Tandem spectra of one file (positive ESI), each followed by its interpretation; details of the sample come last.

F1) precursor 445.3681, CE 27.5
dominant, over 50%: 57.071 [C4H9+], 109.065 [C7H9O+], 137.060 [C8H9O2+], 417.373 [C28H49O2+ (CO lost)]
major, 20 to 50%: 55.055 [C4H7+], 69.071 [C5H9+], 71.086 [C5H11+], 81.071 [C6H9+], 83.086 [C6H11+], 95.086 [C7H11+], 97.102 [C7H13+], 135.081 [C9H11O+], 151.076 [C9H11O2+], 165.091 [C10H13O2+], 175.112 [C12H15O+], 385.346 [C27H45O+ (C2H4O2 lost)], 399.362, 403.357 [C27H47O2+ (C2H2O lost)]
Assignment: Ion formula C29H49O3+; adduct and structure open.
Possible structures for C29H48O3 [M+H]+ (probability): CC(=O)Oc1cc(C)c2c(c1)CCC(C)(CCCC(C)CCCC(C)CCCC(C)C)O2, p=0.12 | Cc1c(C)c2c(c(C=O)c1O)CCC(C)(CCCC(C)CCCC(C)CCCC(C)C)O2, p=0.08 | none of these, p=0.80

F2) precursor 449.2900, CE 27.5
dominant, over 50%: 69.034 [C4H5O+], 81.071 [C6H9+], 85.029 [C4H5O2+], 93.070 [C7H9+], 95.086 [C7H11+], 105.070 [C8H9+], 107.086 [C8H11+], 109.102 [C8H13+], 119.086 [C9H11+], 121.102 [C9H13+], 133.102 [C10H13+], 159.117 [C12H15+], 213.164 [C16H21+], 269.227 [C20H29+]
major, 20 to 50%: 97.029 [C5H5O2+], 145.101 [C11H13+], 147.117 [C11H15+], 189.164 [C14H21+]
Assignment: Ion formula C26H41O6+; adduct and structure open.

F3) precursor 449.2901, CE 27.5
dominant, over 50%: 69.034 [C4H5O+], 81.071 [C6H9+], 85.029 [C4H5O2+], 93.071 [C7H9+], 95.086 [C7H11+], 105.070 [C8H9+], 107.086 [C8H11+], 109.102 [C8H13+], 119.086 [C9H11+], 121.102 [C9H13+], 145.101 [C11H13+], 159.117 [C12H15+], 269.227 [C20H29+]
major, 20 to 50%: 91.055 [C7H7+], 97.029 [C5H5O2+], 133.101 [C10H13+], 147.117 [C11H15+], 161.133 [C12H17+]
Assignment: Ion formula C26H41O6+; adduct and structure open.

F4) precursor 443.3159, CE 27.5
dominant, over 50%: 157.101 [C12H13+]
major, 20 to 50%: 67.055 [C5H7+], 81.071 [C6H9+], 95.086 [C7H11+], 105.070 [C8H9+], 109.102 [C8H13+], 129.070 [C10H9+], 142.078 [C11H10+•], 155.086 [C12H11+], 183.117 [C14H15+], 197.133 [C15H17+], 211.148 [C16H19+], 253.196 [C19H25+], 407.295 [C28H39O2+ (2 H2O lost)]
minor, 5 to 20%: 107.086 [C8H11+], 155.106 [C9H15O2+], 159.117 [C12H15+], 425.305 [C28H41O3+ (H2O lost)]
Assignment: Ion formula C28H43O4+; adduct and structure open.

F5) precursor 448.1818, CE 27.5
dominant, over 50%: 242.102 [C11H16NO5+], 286.129 [C13H20NO6+]
major, 20 to 50%: 69.034 [C4H5O+], 85.029 [C4H5O2+], 127.039 [C6H7O3+], 145.050 [C6H9O4+], 154.086 [C8H12NO2+], 448.182 [C19H30NO11+ (precursor)]
minor, 5 to 20%: 82.066 [C5H8N+], 97.029 [C5H5O2+], 99.045 [C5H7O2+], 112.076 [C6H10NO+], 172.097 [C8H14NO3+], 287.055
trace, up to 5%: 61.029, 81.034 [C5H5O+], 113.024, 128.071 [C6H10NO2+]
Assignment: Ion formula probably C19H30NO11+.

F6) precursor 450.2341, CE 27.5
dominant, over 50%: 147.117 [C11H15+], 165.128 [C11H17O+], 229.144 [C12H21O4+], 253.144 [C14H21O4+], 288.059
major, 20 to 50%: 70.066, 72.082, 81.071 [C6H9+], 93.070 [C7H9+], 95.086 [C7H11+], 105.070 [C8H9+], 107.086 [C8H11+], 119.086 [C9H11+], 120.081, 121.102 [C9H13+], 123.117 [C9H15+], 235.134 [C14H19O3+], 287.055
Assignment: Ion formula C20H36NO10+; adduct and structure open.

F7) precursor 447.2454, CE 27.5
dominant, over 50%: 86.097 [C5H12N+]
major, 20 to 50%: 173.129 [C8H17N2O2+], 201.123 [C9H17N2O3+], 247.129 [C10H19N2O5+]
minor, 5 to 20%: 60.045 [C2H6NO+], 72.082 [C4H10N+], 87.056 [C3H7N2O+], 128.107 [C7H14NO+]
trace, up to 5%: 69.071, 70.030, 70.066 [C4H8N+], 84.045, 84.081, 87.100, 105.066, 120.081, 269.187, 314.208
Assignment: C19H35N4O8+; most likely C19H34N4O8 as [M+H]+. No structure assigned.

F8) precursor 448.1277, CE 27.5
dominant, over 50%: 122.027, 123.044 [C7H7O2+], 165.055 [C9H9O3+]
minor, 5 to 20%: 76.022, 85.029 [C4H5O2+], 95.050 [C6H7O+]
trace, up to 5%: 58.996, 70.003, 84.081, 86.097, 100.022, 105.001 [C3H5O2S+], 142.087, 147.044, 259.119 [C12H19O6+], 284.080, 286.075 [C12H16NO5S+], 287.055 [C15H11O6+]
Assignment: Formula only (level 4): ion C18H26NO10S+; adduct uncertain.

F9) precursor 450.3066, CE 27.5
dominant, over 50%: 270.243 [C16H32NO2+], 288.253 [C16H34NO3+]
major, 20 to 50%: 252.232 [C16H30NO+], 450.306 [C22H44NO8+ (precursor)]
minor, 5 to 20%: 55.055 [C4H7+], 67.055 [C5H7+], 69.034 [C4H5O+], 69.071 [C5H9+], 70.066 [C4H8N+], 81.071 [C6H9+], 83.086 [C6H11+], 85.029 [C4H5O2+], 95.086 [C7H11+], 97.029 [C5H5O2+], 109.102 [C8H13+], 120.081 [C8H10N+], 288.059, 432.295
Assignment: C22H44NO8+; most likely C22H43NO8 as [M+H]+. No structure assigned.

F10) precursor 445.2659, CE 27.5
dominant, over 50%: 72.082 [C4H10N+]
minor, 5 to 20%: 55.055 [C4H7+], 86.097 [C5H12N+], 187.108 [C8H15N2O3+], 215.103 [C9H15N2O4+], 231.171 [C11H23N2O3+]
trace, up to 5%: 57.058, 70.066, 88.040, 124.076, 127.087, 132.102, 142.087, 143.118, 169.097 [C8H13N2O2+], 286.176, 314.172 [C14H24N3O5+]
Assignment: C20H37N4O7+; most likely C20H36N4O7 as [M+H]+. No structure assigned.

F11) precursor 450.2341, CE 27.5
dominant, over 50%: 147.117 [C11H15+], 165.128 [C11H17O+], 229.144 [C12H21O4+], 253.144 [C14H21O4+], 288.059
major, 20 to 50%: 70.066, 72.082, 81.071 [C6H9+], 93.070 [C7H9+], 95.086 [C7H11+], 105.070 [C8H9+], 107.086 [C8H11+], 119.086 [C9H11+], 120.081, 121.102 [C9H13+], 123.117 [C9H15+], 235.134 [C14H19O3+], 287.055
Assignment: Ion formula C20H36NO10+; adduct and structure open.

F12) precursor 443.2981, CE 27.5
dominant, over 50%: 86.097 [C5H12N+], 443.298 [C20H39N6O5+ (precursor)]
major, 20 to 50%: 70.066 [C4H8N+]
minor, 5 to 20%: 60.057, 69.071 [C5H9+], 72.082 [C4H10N+], 116.071 [C5H10NO2+], 128.107 [C7H14NO+], 156.113 [C7H14N3O+], 158.093 [C6H12N3O2+], 175.119 [C6H15N4O2+], 271.177 [C12H23N4O3+]
trace, up to 5%: 84.081 [C5H10N+], 112.087 [C5H10N3+], 115.087 [C5H11N2O+], 120.081 [C8H10N+], 130.097 [C5H12N3O+], 302.170
Assignment: Level 3: related to the [M+H]+ ion of leucylisoleucylarginine, CCC(C)C(NC(=O)C(N)CC(C)C)C(=O)NC(CCCN=C(N)N)C(=O)O, with +C2H2O (+42.0106 Da). Likely C20H38N6O5, observed as [M+H]+. The link is tentative.

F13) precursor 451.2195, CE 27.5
dominant, over 50%: 120.081 [C8H10N+]
minor, 5 to 20%: 86.097 [C5H12N+], 143.118 [C7H15N2O+], 281.113 [C13H17N2O5+]
trace, up to 5%: 91.055, 93.071, 103.055, 105.070, 107.086, 119.086, 121.085, 133.101, 145.101, 159.117, 171.113 [C8H15N2O2+], 187.149, 201.164, 273.160
Assignment: C21H31N4O7+; most likely C21H30N4O7 as [M+H]+. No structure assigned. Class: Polypeptides.

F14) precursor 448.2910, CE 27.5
dominant, over 50%: 84.045 [C4H6NO+], 126.055 [C6H8NO2+], 138.055 [C7H8NO2+]
major, 20 to 50%: 96.045 [C5H6NO+], 168.066 [C8H10NO3+], 186.076 [C8H12NO4+]
minor, 5 to 20%: 60.045 [C2H6NO+], 98.061 [C5H8NO+], 109.029 [C6H5O2+], 144.066 [C6H10NO3+], 204.086 [C8H14NO5+]
trace, up to 5%: 56.050 [C3H6N+], 68.050 [C4H6N+], 69.034, 81.034, 81.071 [C6H9+], 97.029, 430.281
Assignment: C22H42NO8+; most likely C22H41NO8 as [M+H]+. No structure assigned.
Possible structures for C22H41NO8 [M+H]+ (probability): CC(=O)N(C(=O)CCCCCCCCCCCCCO)C1C(O)OC(CO)C(O)C1O (in silico), p=0.09 | CCCCCCCCCCCC(O)CC(=O)C1(O)OC(CO)C(O)C(O)C1NC(C)=O, p=0.05 | CCCCCCCCCCCC(O)CC(=O)OC1OC(CO)C(O)C(O)C1NC(C)=O, p=0.05 | none of these, p=0.81

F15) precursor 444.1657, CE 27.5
dominant, over 50%: 147.044 [C9H7O2+]
major, 20 to 50%: 119.049 [C8H7O+]
minor, 5 to 20%: 91.055 [C7H7+], 282.113 [C17H16NO3+]
trace, up to 5%: 70.066, 72.082, 84.081, 85.029, 86.097, 120.081, 129.103, 136.076, 145.065, 148.047
Assignment: Ion formula C23H26NO8+; adduct and structure open.

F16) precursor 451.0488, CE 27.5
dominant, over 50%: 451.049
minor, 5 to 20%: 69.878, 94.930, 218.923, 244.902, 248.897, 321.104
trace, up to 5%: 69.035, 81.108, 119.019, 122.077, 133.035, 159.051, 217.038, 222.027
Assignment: Unassigned.

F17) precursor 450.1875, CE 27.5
dominant, over 50%: 112.087 [C5H10N3+], 145.029 [C9H5O2+], 177.055 [C10H9O3+]
major, 20 to 50%: 95.061 [C5H7N2+], 117.034 [C8H5O+], 288.134 [C15H18N3O3+], 450.188 [C21H28N3O8+ (precursor)]
minor, 5 to 20%: 89.039 [C7H5+], 149.060 [C9H9O2+], 287.055, 288.059 [C10H12N2O8+•]
trace, up to 5%: 68.050, 72.081, 83.061, 138.067, 142.086, 178.058, 270.123
Assignment: C21H28N3O8+; most likely C21H27N3O8 as [M+H]+. No structure assigned.
Possible structures for C21H27N3O8 [M+H]+ (probability): COc1cc(C=CC(=O)NCCc2cncn2C2OC(CO)C(O)C(O)C2O)ccc1O (in silico), p=0.13 | COc1cc(C=CC(=O)NCCc2cn(C3OC(CO)C(O)C(O)C3O)cn2)ccc1O (in silico), p=0.04 | COc1cc(C=CC(=O)NCCc2c[nH]cn2)ccc1OC1OC(CO)C(O)C(O)C1O (in silico), p=0.03 | none of these, p=0.80

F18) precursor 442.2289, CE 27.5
dominant, over 50%: 85.029 [C4H5O2+]
major, 20 to 50%: 70.066, 86.097, 97.029 [C5H5O2+], 127.039 [C6H7O3+], 145.050 [C6H9O4+], 163.060 [C6H11O5+]
minor, 5 to 20%: 55.055 [C4H7+], 61.029 [C2H5O2+], 69.034 [C4H5O+], 72.082, 84.082, 91.040 [C3H7O3+], 109.029 [C6H5O2+], 116.071, 162.022, 214.119, 228.134
Assignment: Ion formula C18H36NO11+; adduct and structure open.

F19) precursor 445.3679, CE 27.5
dominant, over 50%: 69.071 [C5H9+], 81.071 [C6H9+], 83.086 [C6H11+], 139.075 [C8H11O2+]
major, 20 to 50%: 55.055 [C4H7+], 57.071 [C4H9+], 67.055 [C5H7+], 71.086 [C5H11+], 93.070 [C7H9+], 95.086 [C7H11+], 97.102 [C7H13+], 107.086 [C8H11+], 109.102 [C8H13+], 193.086 [C11H13O3+], 307.300 [C21H39O+], 445.368 [C29H49O3+ (precursor)]
minor, 5 to 20%: 111.117 [C8H15+], 121.102 [C9H13+]
Assignment: Ion formula C29H49O3+; adduct and structure open.
Possible structures for C29H48O3 [M+H]+ (probability): Cc1c(C)c2c(c(C=O)c1O)CCC(C)(CCCC(C)CCCC(C)CCCC(C)C)O2, p=0.08 | CC(=CCC1=C(C)C(=O)C2(C)OC2(C)C1=O)CCCC(C)CCCC(C)CCCC(C)C, p=0.04 | none of these, p=0.88

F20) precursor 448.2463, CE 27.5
dominant, over 50%: 307.227 [C19H31O3+]
major, 20 to 50%: 67.055 [C5H7+], 79.055 [C6H7+], 81.071 [C6H9+], 93.071 [C7H9+]
minor, 5 to 20%: 55.055 [C4H7+], 57.034 [C3H5O+], 69.071 [C5H9+], 91.055 [C7H7+], 95.086 [C7H11+], 105.070 [C8H9+], 107.086 [C8H11+], 109.102 [C8H13+], 121.101 [C9H13+]
trace, up to 5%: 119.086 [C9H11+], 131.086, 133.102, 135.117
Assignment: LPE 16:3, C21H38NO7P, [M+H]+; lysophosphatidylethanolamine by its class-specific fragments.

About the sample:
Study organism: Lycium chinense
Acquired on: Q Exactive
Dataset: Reference metabolome of Lycium chinense, several tissues, redundant spectra removed
